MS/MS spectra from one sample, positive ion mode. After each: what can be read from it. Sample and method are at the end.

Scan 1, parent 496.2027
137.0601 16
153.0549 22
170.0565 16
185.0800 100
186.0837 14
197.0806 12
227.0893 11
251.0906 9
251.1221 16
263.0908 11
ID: C20H34NO13+; most likely C20H30O13 as [M+NH4]+. No structure assigned. (p = 0.98). Eluted at 130 s.
Structure candidates for C20H30O13 [M+NH4]+, most likely first: 0.06 COc1cc(OC2OC(COC3OCC(O)C(O)C3O)C(O)C(O)C2O)cc(OC)c1OC | 0.06 COc1cc(OC2OC(COC3OC(CO)C(O)C3O)C(O)C(O)C2O)cc(OC)c1OC | 0.04 Kelampayoside A, COc1cc(OC2OC(COC3OCC(O)(CO)C3O)C(O)C(O)C2O)cc(OC)c1OC | 0.84 not listed
Peak assignments: 263.0908: C14H15O5+ | 251.0906: C13H15O5+ | 197.0806: C10H13O4+ | 185.0800: C9H13O4+ | 170.0565: C8H10O4+• | 153.0549: C8H9O3+ | 137.0601: C8H9O2+

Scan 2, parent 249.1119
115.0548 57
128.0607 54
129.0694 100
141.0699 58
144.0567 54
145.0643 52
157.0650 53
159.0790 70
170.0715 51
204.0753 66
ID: The ion is C14H17O4+. (p = 1.00). Eluted at 163 s.
Peak assignments: 157.0650: C11H9O+ (loss of C3H8O3) | 145.0643: C10H9O+ (loss of C4H8O3) | 144.0567: C10H8O+• | 141.0699: C11H9+ (loss of C3H8O4) | 129.0694: C10H9+ (loss of C4H8O4) | 115.0548: C9H7+ (loss of C5H10O4)

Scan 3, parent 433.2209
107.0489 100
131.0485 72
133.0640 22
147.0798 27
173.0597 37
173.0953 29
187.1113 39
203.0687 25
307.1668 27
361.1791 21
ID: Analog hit: 2-[1,7-bis(4-hydroxyphenyl)heptan-3-yloxy]-6-(hydroxymethyl)oxane-3,4,5-triol | OCC1OC(OC(CCCCc2ccc(O)cc2)CCc2ccc(O)cc2)C(O)C(O)C1O | [M+H]+ | delta -30.0106 | -CH2O. That gives C24H32O7 ([M+H]+). The scaffold is a hypothesis. Eluted at 217 s.
Peak assignments: 187.1113: C13H15O+ | 173.0953: C12H13O+ | 173.0597: C11H9O2+ | 147.0798: C10H11O+ | 133.0640: C9H9O+ | 131.0485: C9H7O+ | 107.0489: C7H7O+

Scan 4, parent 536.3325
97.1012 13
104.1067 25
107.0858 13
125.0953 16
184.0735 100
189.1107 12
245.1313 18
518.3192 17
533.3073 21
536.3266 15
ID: The ion is C26H51NO8P+. Class: Glycerophospholipids. (p = 0.90). Eluted at 290 s.
Peak assignments: 184.0735: C5H15NO4P+ | 125.0953: C8H13O+ | 107.0858: C8H11+ | 104.1067: C5H14NO+ | 97.1012: C7H13+

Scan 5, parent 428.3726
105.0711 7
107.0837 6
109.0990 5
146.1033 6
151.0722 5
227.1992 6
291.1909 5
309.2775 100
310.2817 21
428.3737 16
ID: The ion is C25H50NO4+. (p = 0.96). Eluted at 387 s.
Peak assignments: 428.3737: C25H50NO4+ precursor | 309.2775: C20H37O2+ (loss of C5H13NO2) | 227.1992: C14H27O2+

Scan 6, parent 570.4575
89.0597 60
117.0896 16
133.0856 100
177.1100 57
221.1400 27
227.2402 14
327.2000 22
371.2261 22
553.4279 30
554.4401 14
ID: The ion is C29H64NO9+. Class: Organooxygen compounds. (p = 0.97). Eluted at 402 s.
Peak assignments: 553.4279: C29H61O9+ (loss of NH3) | 371.2261: C16H35O9+ (loss of C13H29N) | 327.2000: C14H31O8+ | 221.1400: C13H19NO2+• | 133.0856: C6H13O3+ | 89.0597: C4H9O2+

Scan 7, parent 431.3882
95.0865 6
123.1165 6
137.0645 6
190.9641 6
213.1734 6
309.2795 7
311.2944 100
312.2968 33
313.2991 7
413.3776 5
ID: The ion is C29H51O2+. (p = 0.91). Eluted at 412 s.
Peak assignments: 413.3776: C29H49O+ (loss of H2O) | 311.2944: C20H39O2+ (loss of C9H12) | 309.2795: C20H37O2+ (loss of C9H14) | 123.1165: C9H15+ | 95.0865: C7H11+

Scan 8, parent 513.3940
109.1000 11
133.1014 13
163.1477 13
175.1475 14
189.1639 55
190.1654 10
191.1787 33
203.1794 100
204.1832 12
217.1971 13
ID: The ion is C33H53O4+. Class: Prenol lipids. (p = 1.00). Eluted at 531 s.
Peak assignments: 203.1794: C15H23+ | 191.1787: C14H23+ | 189.1639: C14H21+ | 175.1475: C13H19+ | 163.1477: C12H19+ | 133.1014: C10H13+

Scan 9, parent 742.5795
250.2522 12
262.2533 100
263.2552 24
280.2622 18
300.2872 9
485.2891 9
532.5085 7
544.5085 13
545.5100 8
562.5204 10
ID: C42H80NO9+; most likely C42H79NO9 as [M+H]+. No structure assigned. Class: Sphingolipids. (p = 0.94). Eluted at 538 s.
Peak assignments: 562.5204: C36H68NO3+ (loss of C6H12O6) | 545.5100: C40H65+ (loss of C2H15NO9) | 544.5085: C36H66NO2+ (loss of C6H14O7) | 532.5085: C35H66NO2+ | 280.2622: C18H34NO+ | 262.2533: C18H32N+ | 250.2522: C17H32N+

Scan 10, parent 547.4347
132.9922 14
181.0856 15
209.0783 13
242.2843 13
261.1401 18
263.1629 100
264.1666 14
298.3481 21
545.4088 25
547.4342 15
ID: Not annotated. Eluted at 573 s.

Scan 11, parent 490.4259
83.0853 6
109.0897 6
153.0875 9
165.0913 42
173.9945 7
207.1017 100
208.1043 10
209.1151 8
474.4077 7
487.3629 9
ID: Level 3: C31H52O3 | [M+NH4]+ | alpha-TOCHOPHERYL ACETATE or isomer | CC(=O)Oc1c(C)c(C)c2c(c1C)CCC(C)(CCCC(C)CCCC(C)CCCC(C)C)O2 Chain isomers are possible. Belongs to Lipids and lipid-like molecules > Prenol lipids. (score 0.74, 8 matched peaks). Eluted at 586 s.
Peak assignments: 207.1017: C12H15O3+ | 165.0913: C10H13O2+ | 83.0853: C6H11+

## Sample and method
Species: Homo sapiens
Acquired on: maXis
Clinical group: transplant recipients, chronic illness
Treatment: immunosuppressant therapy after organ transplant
Time: clinic visit
Method: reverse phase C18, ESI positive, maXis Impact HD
Side: Left
Extract: methanol 100%
Material: hand skin swab
Data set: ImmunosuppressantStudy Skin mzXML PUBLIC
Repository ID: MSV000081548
